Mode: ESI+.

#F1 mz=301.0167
# Very strong, > 50 %
198.9854
# Medium, 5–20 %
216.9963, 240.9961, 180.9747, 199.9866
# Weak, ≤ 5 %
259.0061 [C13H7O4S+ (C2H2O lost)], 70.0655, 84.0810
ID: Ion formula C15H9O5S+; adduct and structure open. May be an in-source fragment. Observed at 17 s.

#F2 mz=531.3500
# Very strong, > 50 %
129.1024 [C6H13N2O+], 86.0966 [C5H12N+], 72.0811 [C4H10N+], 84.0810 [C5H10N+], 70.0655 [C4H8N+]
# Strong, 20–50 %
147.1129 [C6H15N2O2+], 130.0862 [C6H12NO2+], 84.0446 [C4H6NO+], 185.1659 [C10H21N2O+]
# Medium, 5–20 %
218.1502 [C9H20N3O3+], 175.1195 [C6H15N4O2+], 319.1982 [C13H27N4O5+], 213.1598 [C11H21N2O2+], 102.0551 [C4H8NO2+], 110.0715 [C5H8N3+], 173.0926 [C7H13N2O3+], 158.0926 [C6H12N3O2+], 155.0826 [C7H11N2O2+], 138.0551 [C7H8NO2+], 101.0709 [C4H9N2O+], 244.1678, 115.0865 [C5H11N2O+], 197.1293 [C10H17N2O2+], 177.1670, 145.0977 [C6H13N2O2+], 127.8455, 280.9977
ID: Ion C24H47N6O7+, likely [M+H]+ of C24H46N6O7; structure open. Class: Polypeptides. Observed at 25 s.

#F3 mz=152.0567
# Very strong, > 50 %
152.0569 [C5H6N5O+ precursor]
# Medium, 5–20 %
110.0350 [C4H4N3O+ (CH2N2 lost)], 128.0456
# Weak, ≤ 5 %
135.0301 [C5H3N4O+ (NH3 lost)], 134.0602, 136.0146, 109.0508 [C4H5N4+ (HNCO lost)], 56.0499, 107.0492, 124.0759, 134.0462 [C5H4N5+ (H2O lost)], 128.9861
ID: Neutral formula C5H5N5O ([M+H]+); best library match guanine, SMILES Nc1nc(=O)c2[nH]cnc2[nH]1. Class: Imidazopyrimidines. Observed at 25 s.

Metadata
Organism: Mus musculus
Instrument: Q Exactive
Preparation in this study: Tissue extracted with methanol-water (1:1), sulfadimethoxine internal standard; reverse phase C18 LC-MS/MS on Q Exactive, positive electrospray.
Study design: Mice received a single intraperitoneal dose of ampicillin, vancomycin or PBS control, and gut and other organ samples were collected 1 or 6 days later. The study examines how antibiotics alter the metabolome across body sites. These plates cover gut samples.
Sample: method: reverse phase C18, positive ESI, Q Exactive; extract: methanol-water (1:1); material: stomach
Data set: ABX 3D Mouse Plates 1-16
Accession: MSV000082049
